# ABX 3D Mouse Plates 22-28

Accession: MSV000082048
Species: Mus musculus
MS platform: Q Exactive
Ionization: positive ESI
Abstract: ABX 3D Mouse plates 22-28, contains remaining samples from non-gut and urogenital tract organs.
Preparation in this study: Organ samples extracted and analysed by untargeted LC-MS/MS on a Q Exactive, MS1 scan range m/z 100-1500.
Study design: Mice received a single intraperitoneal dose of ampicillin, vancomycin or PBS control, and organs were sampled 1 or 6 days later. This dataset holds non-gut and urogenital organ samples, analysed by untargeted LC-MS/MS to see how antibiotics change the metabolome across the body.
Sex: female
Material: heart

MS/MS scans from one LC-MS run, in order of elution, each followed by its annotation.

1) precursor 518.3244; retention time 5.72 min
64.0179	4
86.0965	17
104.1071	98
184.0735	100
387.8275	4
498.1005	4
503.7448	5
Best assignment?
Level 3: LPC 18:3 | C26H48NO7P | [M+H]+.
Fragment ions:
86.0965 C5H12N+
104.1071 C5H14NO+
184.0735 C5H15NO4P+

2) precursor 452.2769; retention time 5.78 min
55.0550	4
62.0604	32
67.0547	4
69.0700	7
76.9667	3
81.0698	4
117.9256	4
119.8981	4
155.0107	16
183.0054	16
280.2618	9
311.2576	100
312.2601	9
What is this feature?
Level 3: LPE 16:1 | C21H42NO7P | [M+H]+.
Fragment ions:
62.0604 C2H8NO+
69.0700 C5H9+
81.0698 C6H9+
155.0107 C3H8O5P+
183.0054 C4H8O6P+
311.2576 C19H35O3+ loss of C2H8NO4P

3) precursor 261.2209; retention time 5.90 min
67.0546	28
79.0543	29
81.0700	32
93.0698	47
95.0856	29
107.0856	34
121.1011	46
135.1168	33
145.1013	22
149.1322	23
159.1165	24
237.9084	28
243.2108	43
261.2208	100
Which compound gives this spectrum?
The ion is C18H29O+.
Fragment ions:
67.0546 C5H7+ loss of C13H22O
79.0543 C6H7+ loss of C12H22O
81.0700 C6H9+ loss of C12H20O
93.0698 C7H9+ loss of C11H20O
95.0856 C7H11+ loss of C11H18O
107.0856 C8H11+ loss of C10H18O
121.1011 C9H13+ loss of C9H16O
135.1168 C10H15+ loss of C8H14O
145.1013 C11H13+ loss of C7H16O
149.1322 C11H17+ loss of C7H12O
159.1165 C12H15+ loss of C6H14O
243.2108 C18H27+ loss of H2O
261.2208 C18H29O+ (precursor)

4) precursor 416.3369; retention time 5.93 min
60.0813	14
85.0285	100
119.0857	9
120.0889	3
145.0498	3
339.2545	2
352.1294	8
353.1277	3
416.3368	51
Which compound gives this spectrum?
Fragments are those of a acylcarnitine. Mass fits CAR 16:0;O, C23H45NO5, as [M+H]+.
Fragment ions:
60.0813 C3H10N+
85.0285 C4H5O2+
119.0857 C9H11+
416.3368 C23H46NO5+ (precursor)

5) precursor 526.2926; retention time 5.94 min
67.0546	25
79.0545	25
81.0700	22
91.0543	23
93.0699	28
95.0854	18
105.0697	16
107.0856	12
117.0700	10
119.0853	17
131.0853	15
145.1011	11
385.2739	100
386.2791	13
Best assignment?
Fragments are those of a lysophosphatidylethanolamine. Mass fits LPE 22:6, C27H44NO7P, as [M+H]+.
Fragment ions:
67.0546 C5H7+
79.0545 C6H7+
81.0700 C6H9+
91.0543 C7H7+
93.0699 C7H9+
95.0854 C7H11+
105.0697 C8H9+
107.0856 C8H11+
117.0700 C9H9+
119.0853 C9H11+
131.0853 C10H11+
145.1011 C11H13+
385.2739 C25H37O3+ loss of C2H8NO4P

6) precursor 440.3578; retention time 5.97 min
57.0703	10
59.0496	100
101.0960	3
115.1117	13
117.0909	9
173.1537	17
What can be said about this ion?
Ion C22H50NO7+, likely [M+NH4]+ of C22H46O7; structure open. Likely class: Organooxygen compounds.
Fragment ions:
57.0703 C4H9+
59.0496 C3H7O+
115.1117 C7H15O+
117.0909 C6H13O2+
173.1537 C10H21O2+
Possible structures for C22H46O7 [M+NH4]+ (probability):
CCCCOCC(C)OCC(C)OCC(C)OCC(C)OCC(C)OCC(C)O, p=0.44
CCCCOC(C)COC(C)COC(C)COC(C)COC(C)COC(C)CO, p=0.14
CC(C)COC(C)COC(C)COC(C)COC(C)COC(C)COC(C)CO, p=0.05
something else, p=0.37

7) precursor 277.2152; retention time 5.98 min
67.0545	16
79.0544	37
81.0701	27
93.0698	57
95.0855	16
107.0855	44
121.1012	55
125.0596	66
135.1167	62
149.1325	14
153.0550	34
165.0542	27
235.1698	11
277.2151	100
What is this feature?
The ion is C18H29O2+. Likely class: Fatty Acyls.
Fragment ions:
67.0545 C5H7+
79.0544 C6H7+ loss of C12H22O2
81.0701 C6H9+ loss of C12H20O2
93.0698 C7H9+ loss of C11H20O2
95.0855 C7H11+ loss of C11H18O2
107.0855 C8H11+ loss of C10H18O2
121.1012 C9H13+ loss of C9H16O2
125.0596 C7H9O2+ loss of C11H20
135.1167 C10H15+ loss of C8H14O2
149.1325 C11H17+ loss of C7H12O2
235.1698 C15H23O2+ loss of C3H6
277.2151 C18H29O2+ (precursor)

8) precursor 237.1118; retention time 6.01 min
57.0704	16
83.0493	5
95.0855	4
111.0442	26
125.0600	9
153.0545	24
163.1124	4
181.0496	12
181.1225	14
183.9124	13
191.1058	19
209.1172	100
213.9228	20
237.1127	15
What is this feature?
The ion is C13H17O4+.
Fragment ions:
57.0704 C4H9+ loss of C9H8O4
83.0493 C5H7O+ loss of C8H10O3
95.0855 C7H11+ loss of C6H6O4
111.0442 C6H7O2+ loss of C7H10O2
125.0600 C7H9O2+ loss of C6H8O2
153.0545 C8H9O3+ loss of C5H8O
163.1124 C11H15O+ loss of C2H2O3
181.0496 C9H9O4+ loss of C4H8
181.1225 C11H17O2+ loss of C2O2
191.1058 C12H15O2+ loss of CH2O2
209.1172 C12H17O3+ loss of CO
237.1127 C13H17O4+ (precursor)
Possible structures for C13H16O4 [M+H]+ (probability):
CC1(C)CC(=O)C2=C(C1)OC1OC(=O)CC21C, p=0.07
CC1(C)CC(=O)C2=C(C1)OC1(CCC(=O)O1)C2, p=0.06
something else, p=0.87
